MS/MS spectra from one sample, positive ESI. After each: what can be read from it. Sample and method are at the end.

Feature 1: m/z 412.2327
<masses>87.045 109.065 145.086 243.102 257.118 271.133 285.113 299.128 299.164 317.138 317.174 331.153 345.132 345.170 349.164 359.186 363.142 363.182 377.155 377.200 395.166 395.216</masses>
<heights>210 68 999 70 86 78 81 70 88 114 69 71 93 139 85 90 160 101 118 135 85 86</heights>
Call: C21H34NO7+; most likely C21H30O7 as [M+NH4]+. No structure assigned. (p = 0.95). Retention time: 7.6 min.
Annotated peaks: 363.182: C20H27O6+ loss of CH7NO; 359.186: C21H27O5+ loss of 2 H2O + NH3; 345.170: C20H25O5+ loss of CH9NO2; 317.138: C18H21O5+ loss of C3H13NO2; 299.164: C19H23O3+ loss of C2H11NO4; 299.128: C18H19O4+ loss of C3H15NO3; 145.086: C7H13O3+; 109.065: C7H9O+; 87.045: C4H7O2+

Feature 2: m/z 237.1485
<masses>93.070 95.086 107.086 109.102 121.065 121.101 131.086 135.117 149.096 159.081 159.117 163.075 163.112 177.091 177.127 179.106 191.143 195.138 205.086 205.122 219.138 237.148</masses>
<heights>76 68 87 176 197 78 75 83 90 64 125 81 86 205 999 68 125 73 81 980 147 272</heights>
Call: Level 3: related to the [M+H]+ ion of Methyl jasmonate, CCC=CCC1C(=O)CCC1CC(=O)OC, with +C (+12.0000 Da). 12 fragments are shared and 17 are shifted. That gives C14H20O3 ([M+H]+). The scaffold is a hypothesis. Retention time: 8.1 min.
Annotated peaks: 237.148: C14H21O3+ (precursor); 219.138: C14H19O2+ loss of H2O; 205.122: C13H17O2+ loss of CH4O; 177.127: C12H17O+ loss of C2H4O2; 177.091: C11H13O2+ loss of C3H8O; 163.112: C11H15O+ loss of C3H6O2; 163.075: C10H11O2+ loss of C4H10O; 159.117: C12H15+ loss of C2H6O3; 149.096: C10H13O+ loss of C4H8O2; 135.117: C10H15+ loss of C4H6O3; 131.086: C10H11+ loss of C4H10O3; 121.101: C9H13+ loss of C5H8O3; 121.065: C8H9O+ loss of C6H12O2; 109.102: C8H13+ loss of C6H8O3; 107.086: C8H11+ loss of C6H10O3; 95.086: C7H11+ loss of C7H10O3; 93.070: C7H9+ loss of C7H12O3

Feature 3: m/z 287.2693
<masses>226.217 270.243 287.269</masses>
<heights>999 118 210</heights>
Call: C16H35N2O2+; most likely C16H34N2O2 as [M+H]+. No structure assigned. (p = 0.99). Retention time: 8.4 min.
Annotated peaks: 287.269: C16H35N2O2+ (precursor); 270.243: C16H32NO2+ loss of NH3; 226.217: C14H28NO+ loss of C2H7NO

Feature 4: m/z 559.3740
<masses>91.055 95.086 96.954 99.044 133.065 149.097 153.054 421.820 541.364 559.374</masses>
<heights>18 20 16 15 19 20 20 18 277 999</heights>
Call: C32H51N2O6+ fits the precursor and fragments; [M+H]+ of C32H50N2O6. Structure not assigned. Retention time: 8.1 min.
Annotated peaks: 559.374: C32H51N2O6+ (precursor); 541.364: C32H49N2O5+ loss of H2O; 153.054: C8H9O3+; 149.097: C10H13O+; 133.065: C9H9O+; 99.044: C5H7O2+; 95.086: C7H11+; 91.055: C7H7+

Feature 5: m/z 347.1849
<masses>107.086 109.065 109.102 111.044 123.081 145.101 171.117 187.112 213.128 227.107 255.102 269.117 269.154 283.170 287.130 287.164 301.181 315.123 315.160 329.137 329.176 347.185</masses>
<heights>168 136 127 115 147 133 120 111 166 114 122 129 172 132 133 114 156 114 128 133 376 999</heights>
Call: Ion formula C20H27O5+; adduct and structure open. (p = 0.99). Retention time: 7.9 min.
Annotated peaks: 347.185: C20H27O5+ (precursor); 329.176: C20H25O4+ loss of H2O; 315.160: C19H23O4+ loss of CH4O; 301.181: C19H25O3+ loss of CH2O2; 287.164: C18H23O3+ loss of C2H4O2; 283.170: C19H23O2+ loss of CH2O2 + H2O; 269.154: C18H21O2+ loss of C2H6O3; 269.117: C17H17O3+ loss of C3H10O2; 227.107: C15H15O2+ loss of C5H12O3; 213.128: C15H17O+ loss of C5H10O4; 187.112: C13H15O+ loss of C7H12O4; 171.117: C13H15+ loss of C7H12O5; 145.101: C11H13+; 123.081: C8H11O+; 111.044: C6H7O2+; 109.102: C8H13+; 109.065: C7H9O+; 107.086: C8H11+

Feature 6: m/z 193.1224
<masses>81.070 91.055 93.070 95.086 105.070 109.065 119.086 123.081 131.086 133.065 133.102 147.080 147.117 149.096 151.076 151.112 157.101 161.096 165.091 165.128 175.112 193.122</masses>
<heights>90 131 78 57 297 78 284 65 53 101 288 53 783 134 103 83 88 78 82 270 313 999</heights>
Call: Ion formula C12H17O2+; adduct and structure open. (p = 1.00). Retention time: 8.3 min.
Annotated peaks: 193.122: C12H17O2+ (precursor); 175.112: C12H15O+ loss of H2O; 165.128: C11H17O+ loss of CO; 165.091: C10H13O2+ loss of C2H4; 161.096: C11H13O+ loss of CH4O; 157.101: C12H13+ loss of 2 H2O; 151.112: C10H15O+ loss of C2H2O; 151.076: C9H11O2+ loss of C3H6; 149.096: C10H13O+ loss of C2H4O; 147.117: C11H15+ loss of CH2O2; 147.080: C10H11O+ loss of C2H6O; 133.102: C10H13+ loss of C2H4O2; 133.065: C9H9O+ loss of C3H8O; 131.086: C10H11+ loss of C2H6O2; 123.081: C8H11O+ loss of C4H6O; 119.086: C9H11+ loss of C3H6O2; 109.065: C7H9O+ loss of C5H8O; 105.070: C8H9+ loss of C4H8O2; 95.086: C7H11+ loss of C5H6O2; 93.070: C7H9+ loss of C5H8O2; 91.055: C7H7+ loss of C5H10O2; 81.070: C6H9+ loss of C6H8O2

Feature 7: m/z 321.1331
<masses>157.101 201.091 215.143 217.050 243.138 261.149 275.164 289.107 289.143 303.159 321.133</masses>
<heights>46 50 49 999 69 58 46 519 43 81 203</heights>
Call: C17H21O6+; most likely C17H20O6 as [M+H]+. No structure assigned. (p = 0.93). Retention time: 7.6 min.
Annotated peaks: 321.133: C17H21O6+ (precursor); 289.107: C16H17O5+ loss of CH4O; 243.138: C16H19O2+ loss of CH2O4; 217.050: C12H9O4+ loss of C5H12O2; 215.143: C15H19O+ loss of C2H2O5; 201.091: C13H13O2+ loss of C4H8O4; 157.101: C12H13+ loss of C5H8O6

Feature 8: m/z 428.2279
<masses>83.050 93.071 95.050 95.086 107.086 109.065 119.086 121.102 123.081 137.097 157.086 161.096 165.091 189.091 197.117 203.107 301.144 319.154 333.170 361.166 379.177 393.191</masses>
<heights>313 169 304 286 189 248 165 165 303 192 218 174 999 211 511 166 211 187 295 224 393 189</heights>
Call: C21H34NO8+; most likely C21H30O8 as [M+NH4]+. No structure assigned. (p = 0.94). Retention time: 8.4 min.
Annotated peaks: 393.191: C21H29O7+ loss of H2O + NH3; 379.177: C20H27O7+ loss of CH7NO; 361.166: C20H25O6+ loss of CH9NO2; 333.170: C19H25O5+ loss of C2H9NO3; 319.154: C18H23O5+ loss of C3H11NO3; 301.144: C18H21O4+ loss of C3H13NO4; 203.107: C13H15O2+; 197.117: C11H17O3+; 189.091: C12H13O2+; 165.091: C10H13O2+; 161.096: C11H13O+; 157.086: C8H13O3+; 137.097: C9H13O+; 123.081: C8H11O+; 121.102: C9H13+; 119.086: C9H11+; 109.065: C7H9O+; 107.086: C8H11+; 95.086: C7H11+; 95.050: C6H7O+; 93.071: C7H9+; 83.050: C5H7O+

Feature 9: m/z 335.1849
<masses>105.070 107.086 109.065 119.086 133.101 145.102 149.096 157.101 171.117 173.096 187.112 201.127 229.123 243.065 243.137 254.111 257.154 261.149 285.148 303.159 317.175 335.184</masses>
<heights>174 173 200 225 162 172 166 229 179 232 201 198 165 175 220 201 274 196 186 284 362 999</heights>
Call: Ion formula C19H27O5+; adduct and structure open. (p = 1.00). Retention time: 8.1 min.
Annotated peaks: 335.184: C19H27O5+ (precursor); 317.175: C19H25O4+ loss of H2O; 303.159: C18H23O4+ loss of CH4O; 285.148: C18H21O3+ loss of CH6O2; 261.149: C16H21O3+ loss of C3H6O2; 257.154: C17H21O2+ loss of C2H6O3; 229.123: C15H17O2+ loss of C4H10O3; 201.127: C14H17O+ loss of C5H10O4; 187.112: C13H15O+ loss of C6H12O4; 173.096: C12H13O+ loss of C7H14O4; 171.117: C13H15+ loss of C6H12O5; 157.101: C12H13+ loss of C7H14O5; 149.096: C10H13O+ loss of C9H14O4; 145.102: C11H13+ loss of C8H14O5; 133.101: C10H13+; 119.086: C9H11+; 109.065: C7H9O+; 107.086: C8H11+; 105.070: C8H9+

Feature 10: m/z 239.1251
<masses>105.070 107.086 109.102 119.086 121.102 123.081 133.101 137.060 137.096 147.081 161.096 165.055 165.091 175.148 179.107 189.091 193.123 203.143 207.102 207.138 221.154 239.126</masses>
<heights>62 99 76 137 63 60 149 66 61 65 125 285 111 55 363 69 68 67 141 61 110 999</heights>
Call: C11H20NaO4+; most likely C11H20O4 as [M+Na]+. No structure assigned. This ion alone may not settle the call. (p = 0.92). Retention time: 7.9 min.
Annotated peaks: 239.126: C11H20NaO4+ (precursor); 179.107: C11H15O2+ loss of H5NaO2; 165.091: C10H13O2+ loss of CH7NaO2; 161.096: C11H13O+ loss of H7NaO3; 147.081: C10H11O+ loss of CH9NaO3; 137.096: C9H13O+ loss of C2H7NaO3; 137.060: C8H9O2+ loss of C3H11NaO2; 133.101: C10H13+ loss of CH7NaO4; 123.081: C8H11O+ loss of C3H9NaO3; 121.102: C9H13+ loss of C2H7NaO4; 119.086: C9H11+ loss of C2H9NaO4; 109.102: C8H13+ loss of C3H7NaO4; 107.086: C8H11+ loss of C3H9NaO4; 105.070: C8H9+ loss of C3H11NaO4

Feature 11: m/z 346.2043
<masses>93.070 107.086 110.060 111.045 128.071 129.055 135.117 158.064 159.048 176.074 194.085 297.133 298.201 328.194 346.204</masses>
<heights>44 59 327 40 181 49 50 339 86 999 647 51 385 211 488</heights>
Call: Best ion formula, uncertain: C17H32NO4S+. (p = 0.87). Retention time: 8.1 min.
Annotated peaks: 346.204: C17H32NO4S+ (precursor); 328.194: C17H30NO3S+ loss of H2O; 298.201: C16H28NO4+ loss of CH4S; 194.085: C7H16NO3S+ loss of C10H16O; 176.074: C7H14NO2S+ loss of C10H18O2; 159.048: C7H11O2S+ loss of C10H21NO2; 158.064: C7H12NOS+ loss of C10H20O3; 135.117: C10H15+; 129.055: C6H9O3+; 128.071: C6H10NO2+; 111.045: C6H7O2+; 110.060: C6H8NO+; 107.086: C8H11+; 93.070: C7H9+

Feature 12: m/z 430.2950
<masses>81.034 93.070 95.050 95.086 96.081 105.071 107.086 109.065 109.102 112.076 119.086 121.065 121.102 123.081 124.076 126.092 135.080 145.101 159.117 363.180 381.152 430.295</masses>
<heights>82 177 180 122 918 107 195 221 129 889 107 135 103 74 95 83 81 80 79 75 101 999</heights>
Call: Ion formula C26H40NO4+; adduct and structure open. (p = 1.00). Retention time: 8.2 min.
Annotated peaks: 430.295: C26H40NO4+ (precursor); 159.117: C12H15+; 145.101: C11H13+; 135.080: C9H11O+; 126.092: C7H12NO+; 124.076: C7H10NO+; 123.081: C8H11O+; 121.102: C9H13+; 121.065: C8H9O+; 119.086: C9H11+; 112.076: C6H10NO+; 109.102: C8H13+; 109.065: C7H9O+; 107.086: C8H11+; 105.071: C8H9+; 96.081: C6H10N+; 95.086: C7H11+; 95.050: C6H7O+; 93.070: C7H9+; 81.034: C5H5O+

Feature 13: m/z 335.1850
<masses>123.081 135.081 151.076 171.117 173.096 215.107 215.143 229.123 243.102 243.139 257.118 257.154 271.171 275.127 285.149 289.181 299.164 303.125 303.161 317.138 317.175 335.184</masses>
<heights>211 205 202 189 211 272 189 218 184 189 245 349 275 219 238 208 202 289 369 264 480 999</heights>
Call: Ion formula C19H27O5+; adduct and structure open. (p = 0.99). Retention time: 7.6 min.
Annotated peaks: 335.184: C19H27O5+ (precursor); 317.175: C19H25O4+ loss of H2O; 303.161: C18H23O4+ loss of CH4O; 299.164: C19H23O3+ loss of 2 H2O; 289.181: C18H25O3+ loss of CH2O2; 285.149: C18H21O3+ loss of CH6O2; 271.171: C18H23O2+ loss of CH2O2 + H2O; 257.154: C17H21O2+ loss of C2H6O3; 257.118: C16H17O3+ loss of C3H10O2; 243.139: C16H19O2+ loss of C3H8O3; 229.123: C15H17O2+ loss of C4H10O3; 215.143: C15H19O+ loss of C4H8O4; 215.107: C14H15O2+ loss of C5H12O3; 173.096: C12H13O+ loss of C7H14O4; 171.117: C13H15+ loss of C6H12O5; 151.076: C9H11O2+ loss of C10H16O3; 135.081: C9H11O+; 123.081: C8H11O+

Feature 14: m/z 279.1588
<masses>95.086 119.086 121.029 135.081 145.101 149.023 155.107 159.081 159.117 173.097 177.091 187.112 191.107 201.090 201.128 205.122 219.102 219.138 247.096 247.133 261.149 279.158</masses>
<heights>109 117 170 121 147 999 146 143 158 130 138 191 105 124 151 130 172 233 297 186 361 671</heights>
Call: Ion formula C16H23O4+; adduct and structure open. (p = 1.00). Retention time: 8.0 min.
Annotated peaks: 279.158: C16H23O4+ (precursor); 261.149: C16H21O3+ loss of H2O; 247.133: C15H19O3+ loss of CH4O; 219.138: C14H19O2+ loss of C2H4O2; 219.102: C13H15O3+ loss of C3H8O; 205.122: C13H17O2+ loss of C3H6O2; 201.128: C14H17O+ loss of C2H6O3; 191.107: C12H15O2+ loss of C4H8O2; 187.112: C13H15O+ loss of C3H8O3; 177.091: C11H13O2+ loss of C5H10O2; 173.097: C12H13O+ loss of C4H10O3; 159.117: C12H15+ loss of C4H8O4; 159.081: C11H11O+ loss of C5H12O3; 155.107: C9H15O2+ loss of C7H8O2; 149.023: C8H5O3+ loss of C8H18O; 145.101: C11H13+ loss of C5H10O4; 135.081: C9H11O+ loss of C7H12O3; 121.029: C7H5O2+ loss of C9H18O2; 119.086: C9H11+ loss of C7H12O4; 95.086: C7H11+ loss of C9H12O4

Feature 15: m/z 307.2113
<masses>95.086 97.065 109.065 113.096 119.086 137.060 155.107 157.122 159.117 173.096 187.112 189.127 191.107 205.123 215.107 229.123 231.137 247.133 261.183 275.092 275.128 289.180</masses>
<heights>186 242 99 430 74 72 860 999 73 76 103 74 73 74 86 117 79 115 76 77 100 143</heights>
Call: C15H31O6+; most likely C15H30O6 as [M+H]+. No structure assigned. (p = 0.98). Retention time: 8.2 min.
Ranked candidates for C15H30O6 [M+H]+: 0.44 2-[2-[2-(2-hydroxyethoxy)ethoxy]ethoxy]ethyl heptanoate, CCCCCCC(=O)OCCOCCOCCOCCO; 0.56 none of these
Annotated peaks: 205.123: C13H17O2+ loss of C2H14O4; 191.107: C12H15O2+ loss of C3H16O4; 189.127: C13H17O+ loss of C2H14O5; 159.117: C12H15+ loss of C3H16O6; 157.122: C9H17O2+ loss of C6H14O4; 155.107: C9H15O2+ loss of C6H16O4; 137.060: C8H9O2+ loss of C7H22O4; 119.086: C9H11+ loss of C6H20O6; 113.096: C7H13O+ loss of C8H18O5; 109.065: C7H9O+ loss of C8H22O5; 97.065: C6H9O+; 95.086: C7H11+

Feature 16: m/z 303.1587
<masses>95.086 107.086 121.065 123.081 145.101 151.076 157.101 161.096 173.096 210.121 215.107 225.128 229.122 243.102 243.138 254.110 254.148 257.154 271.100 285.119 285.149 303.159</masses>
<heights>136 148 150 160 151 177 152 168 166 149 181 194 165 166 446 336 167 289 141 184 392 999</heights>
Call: Ion formula C18H23O4+; adduct and structure open. (p = 0.97). Retention time: 7.7 min.
Annotated peaks: 303.159: C18H23O4+ (precursor); 285.149: C18H21O3+ loss of H2O; 257.154: C17H21O2+ loss of CH2O2; 243.138: C16H19O2+ loss of C2H4O2; 243.102: C15H15O3+ loss of C3H8O; 229.122: C15H17O2+ loss of C3H6O2; 225.128: C16H17O+ loss of C2H6O3; 215.107: C14H15O2+ loss of C4H8O2; 173.096: C12H13O+ loss of C6H10O3; 161.096: C11H13O+ loss of C7H10O3; 157.101: C12H13+ loss of C6H10O4; 151.076: C9H11O2+ loss of C9H12O2; 145.101: C11H13+ loss of C7H10O4; 123.081: C8H11O+ loss of C10H12O3; 121.065: C8H9O+ loss of C10H14O3; 107.086: C8H11+ loss of C10H12O4; 95.086: C7H11+

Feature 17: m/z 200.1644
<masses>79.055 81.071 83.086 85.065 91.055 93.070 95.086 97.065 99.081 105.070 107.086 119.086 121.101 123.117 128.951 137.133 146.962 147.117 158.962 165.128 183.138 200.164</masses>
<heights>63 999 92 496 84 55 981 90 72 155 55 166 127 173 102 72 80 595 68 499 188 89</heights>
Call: Ion formula C11H22NO2+; adduct and structure open. (p = 0.96). Retention time: 7.7 min.
Annotated peaks: 200.164: C11H22NO2+ (precursor); 183.138: C11H19O2+ loss of NH3; 165.128: C11H17O+ loss of H2O + NH3; 147.117: C11H15+ loss of 2 H2O + NH3; 137.133: C10H17+ loss of CH5NO2; 123.117: C9H15+ loss of C2H7NO2; 121.101: C9H13+ loss of C2H9NO2; 119.086: C9H11+ loss of C2H11NO2; 107.086: C8H11+ loss of C3H11NO2; 105.070: C8H9+ loss of C3H13NO2; 99.081: C6H11O+ loss of C5H11NO; 97.065: C6H9O+ loss of C5H13NO; 95.086: C7H11+ loss of C4H11NO2; 93.070: C7H9+ loss of C4H13NO2; 91.055: C7H7+ loss of C4H15NO2; 85.065: C5H9O+ loss of C6H13NO; 83.086: C6H11+ loss of C5H11NO2; 81.071: C6H9+ loss of C5H13NO2; 79.055: C6H7+ loss of C5H15NO2

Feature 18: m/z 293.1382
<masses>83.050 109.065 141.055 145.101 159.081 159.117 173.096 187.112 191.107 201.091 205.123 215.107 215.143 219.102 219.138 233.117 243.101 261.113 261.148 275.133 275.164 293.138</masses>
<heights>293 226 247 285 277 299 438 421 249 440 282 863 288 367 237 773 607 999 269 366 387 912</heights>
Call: Ion formula C16H21O5+; adduct and structure open. (p = 1.00). Retention time: 8.2 min.
Annotated peaks: 293.138: C16H21O5+ (precursor); 261.113: C15H17O4+ loss of CH4O; 243.101: C15H15O3+ loss of CH6O2; 233.117: C14H17O3+ loss of C2H4O2; 219.138: C14H19O2+ loss of C2H2O3; 219.102: C13H15O3+ loss of C3H6O2; 215.143: C15H19O+ loss of CH2O4; 215.107: C14H15O2+ loss of C2H6O3; 205.123: C13H17O2+ loss of C3H4O3; 201.091: C13H13O2+ loss of C3H8O3; 191.107: C12H15O2+ loss of C4H6O3; 187.112: C13H15O+ loss of C3H6O4; 173.096: C12H13O+ loss of C4H8O4; 159.117: C12H15+ loss of C4H6O5; 159.081: C11H11O+ loss of C5H10O4; 145.101: C11H13+ loss of C5H8O5; 141.055: C7H9O3+ loss of C9H12O2; 109.065: C7H9O+ loss of C9H12O4; 83.050: C5H7O+

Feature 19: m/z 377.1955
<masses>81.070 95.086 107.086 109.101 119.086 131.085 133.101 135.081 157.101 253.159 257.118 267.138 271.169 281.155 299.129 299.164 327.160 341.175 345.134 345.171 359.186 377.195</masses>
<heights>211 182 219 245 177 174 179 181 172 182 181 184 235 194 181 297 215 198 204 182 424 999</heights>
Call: Ion formula C21H29O6+; adduct and structure open. (p = 1.00). Retention time: 7.8 min.
Annotated peaks: 377.195: C21H29O6+ (precursor); 359.186: C21H27O5+ loss of H2O; 345.171: C20H25O5+ loss of CH4O; 341.175: C21H25O4+ loss of 2 H2O; 327.160: C20H23O4+ loss of CH6O2; 299.164: C19H23O3+ loss of C2H6O3; 299.129: C18H19O4+ loss of C3H10O2; 281.155: C19H21O2+ loss of C2H8O4; 267.138: C18H19O2+ loss of C3H10O4; 257.118: C16H17O3+ loss of C5H12O3; 253.159: C18H21O+ loss of C3H8O5; 157.101: C12H13+; 135.081: C9H11O+; 133.101: C10H13+; 131.085: C10H11+; 119.086: C9H11+; 109.101: C8H13+; 107.086: C8H11+; 95.086: C7H11+; 81.070: C6H9+

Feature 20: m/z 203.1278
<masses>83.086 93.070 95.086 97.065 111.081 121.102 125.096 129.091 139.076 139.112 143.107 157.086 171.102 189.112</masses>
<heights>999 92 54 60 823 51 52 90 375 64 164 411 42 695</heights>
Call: C10H19O4+; most likely C10H18O4 as [M+H]+. No structure assigned. Class: Fatty Acyls. (p = 0.98). Retention time: 8.2 min.
Ranked candidates for C10H18O4 [M+H]+: 0.18 8-ethoxy-8-oxooctanoic acid, CCOC(=O)CCCCCCC(=O)O; 0.13 Dimethyl suberate, COC(=O)CCCCCCC(=O)OC; 0.09 Sebacic acid, O=C(O)CCCCCCCCC(=O)O; 0.08 COC(=O)CCCCCCCC(=O)O; 0.52 none of these
Annotated peaks: 189.112: C9H17O4+ loss of CH2; 171.102: C9H15O3+ loss of CH4O; 157.086: C8H13O3+ loss of C2H6O; 143.107: C8H15O2+ loss of C2H4O2; 139.112: C9H15O+ loss of CH2O2 + H2O; 139.076: C8H11O2+ loss of C2H8O2; 129.091: C7H13O2+ loss of C3H6O2; 125.096: C8H13O+ loss of C2H6O3; 121.102: C9H13+ loss of CH6O4; 111.081: C7H11O+ loss of C3H8O3; 97.065: C6H9O+ loss of C4H10O3; 95.086: C7H11+ loss of C3H8O4; 93.070: C7H9+ loss of C3H10O4; 83.086: C6H11+ loss of C4H8O4

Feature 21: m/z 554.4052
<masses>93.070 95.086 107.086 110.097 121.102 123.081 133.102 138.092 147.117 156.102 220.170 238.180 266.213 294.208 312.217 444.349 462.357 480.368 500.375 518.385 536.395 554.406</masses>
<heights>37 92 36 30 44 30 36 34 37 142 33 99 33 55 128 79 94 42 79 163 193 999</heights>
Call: C31H56NO7+; most likely C31H55NO7 as [M+H]+. No structure assigned. (p = 0.88). Retention time: 8.4 min.
Annotated peaks: 554.406: C31H56NO7+ (precursor); 536.395: C31H54NO6+ loss of H2O; 518.385: C31H52NO5+ loss of 2 H2O; 500.375: C31H50NO4+ loss of 3 H2O; 480.368: C28H50NO5+ loss of C3H6O2; 444.349: C28H46NO3+ loss of C3H10O4; 312.217: C17H30NO4+; 294.208: C17H28NO3+; 266.213: C16H28NO2+; 238.180: C14H24NO2+; 220.170: C14H22NO+; 156.102: C8H14NO2+; 147.117: C11H15+; 138.092: C8H12NO+; 133.102: C10H13+; 123.081: C8H11O+; 121.102: C9H13+; 110.097: C7H12N+; 107.086: C8H11+; 95.086: C7H11+; 93.070: C7H9+

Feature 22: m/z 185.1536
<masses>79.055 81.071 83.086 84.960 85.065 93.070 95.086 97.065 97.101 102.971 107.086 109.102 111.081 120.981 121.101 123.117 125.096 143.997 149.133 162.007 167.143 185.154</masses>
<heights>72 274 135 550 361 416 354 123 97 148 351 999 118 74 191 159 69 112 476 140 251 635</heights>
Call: Ion formula C11H21O2+; adduct and structure open. (p = 1.00). Retention time: 7.6 min.
Annotated peaks: 185.154: C11H21O2+ (precursor); 167.143: C11H19O+ loss of H2O; 149.133: C11H17+ loss of 2 H2O; 125.096: C8H13O+ loss of C3H8O; 123.117: C9H15+ loss of C2H6O2; 121.101: C9H13+ loss of C2H8O2; 111.081: C7H11O+ loss of C4H10O; 109.102: C8H13+ loss of C3H8O2; 107.086: C8H11+ loss of C3H10O2; 97.101: C7H13+ loss of C4H8O2; 97.065: C6H9O+ loss of C5H12O; 95.086: C7H11+ loss of C4H10O2; 93.070: C7H9+ loss of C4H12O2; 85.065: C5H9O+ loss of C6H12O; 83.086: C6H11+ loss of C5H10O2; 81.071: C6H9+ loss of C5H12O2; 79.055: C6H7+ loss of C5H14O2

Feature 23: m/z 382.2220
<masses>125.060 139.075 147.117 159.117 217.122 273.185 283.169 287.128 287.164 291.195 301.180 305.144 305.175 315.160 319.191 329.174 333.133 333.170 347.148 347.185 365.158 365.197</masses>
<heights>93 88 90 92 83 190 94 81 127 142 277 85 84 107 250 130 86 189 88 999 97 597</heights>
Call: C20H32NO6+; most likely C20H28O6 as [M+NH4]+. No structure assigned. (p = 0.97). Retention time: 8.0 min.
Annotated peaks: 365.197: C20H29O6+ loss of NH3; 347.185: C20H27O5+ loss of H2O + NH3; 333.170: C19H25O5+ loss of CH7NO; 319.191: C19H27O4+ loss of CH5NO2; 315.160: C19H23O4+ loss of CH9NO2; 305.175: C18H25O4+ loss of C2H7NO2; 301.180: C19H25O3+ loss of CH7NO3; 291.195: C18H27O3+ loss of C2H5NO3; 287.164: C18H23O3+ loss of C2H9NO3; 287.128: C17H19O4+ loss of C3H13NO2; 273.185: C18H25O2+ loss of C2H7NO4; 217.122: C14H17O2+ loss of C6H15NO4; 159.117: C12H15+; 147.117: C11H15+; 139.075: C8H11O2+; 125.060: C7H9O2+

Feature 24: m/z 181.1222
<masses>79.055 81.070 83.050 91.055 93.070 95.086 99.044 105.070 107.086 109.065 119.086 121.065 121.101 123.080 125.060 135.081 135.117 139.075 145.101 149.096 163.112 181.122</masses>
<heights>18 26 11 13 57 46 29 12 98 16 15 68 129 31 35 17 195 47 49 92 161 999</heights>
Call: Ion formula C11H17O2+; adduct and structure open. (p = 1.00). Retention time: 7.6 min.
Annotated peaks: 181.122: C11H17O2+ (precursor); 163.112: C11H15O+ loss of H2O; 149.096: C10H13O+ loss of CH4O; 145.101: C11H13+ loss of 2 H2O; 139.075: C8H11O2+ loss of C3H6; 135.117: C10H15+ loss of CH2O2; 135.081: C9H11O+ loss of C2H6O; 125.060: C7H9O2+ loss of C4H8; 123.080: C8H11O+ loss of C3H6O; 121.101: C9H13+ loss of C2H4O2; 121.065: C8H9O+ loss of C3H8O; 119.086: C9H11+ loss of C2H6O2; 109.065: C7H9O+ loss of C4H8O; 107.086: C8H11+ loss of C3H6O2; 105.070: C8H9+ loss of C3H8O2; 99.044: C5H7O2+ loss of C6H10; 95.086: C7H11+ loss of C4H6O2; 93.070: C7H9+ loss of C4H8O2; 91.055: C7H7+ loss of C4H10O2; 83.050: C5H7O+ loss of C6H10O; 81.070: C6H9+ loss of C5H8O2; 79.055: C6H7+ loss of C5H10O2

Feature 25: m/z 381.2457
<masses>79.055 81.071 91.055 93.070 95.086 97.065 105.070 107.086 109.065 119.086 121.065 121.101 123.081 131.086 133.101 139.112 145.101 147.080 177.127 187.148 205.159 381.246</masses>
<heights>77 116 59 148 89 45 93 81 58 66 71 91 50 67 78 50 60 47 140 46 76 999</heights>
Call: Precursor ion composition C22H37O3S+; no structure assigned. Retention time: 8.2 min.
Annotated peaks: 381.246: C22H37O3S+ (precursor); 205.159: C14H21O+ loss of C8H16O2S; 187.148: C14H19+ loss of C8H18O3S; 177.127: C12H17O+; 147.080: C10H11O+; 145.101: C11H13+; 139.112: C9H15O+; 133.101: C10H13+; 131.086: C10H11+; 123.081: C8H11O+; 121.101: C9H13+; 121.065: C8H9O+; 119.086: C9H11+; 109.065: C7H9O+; 107.086: C8H11+; 105.070: C8H9+; 97.065: C6H9O+; 95.086: C7H11+; 93.070: C7H9+; 91.055: C7H7+; 81.071: C6H9+; 79.055: C6H7+

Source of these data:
Acquired on: Q Exactive
Preparation in this study: Solid-phase extraction (PPL) of seawater DOM; 2D-LC with first-dimension fractionation, then reversed-phase LC-MS/MS on Q Exactive, acidic and basic conditions.
Sample: run type: pooled QC; method: acidic mobile phase
Project: 2D-DOM I
Repository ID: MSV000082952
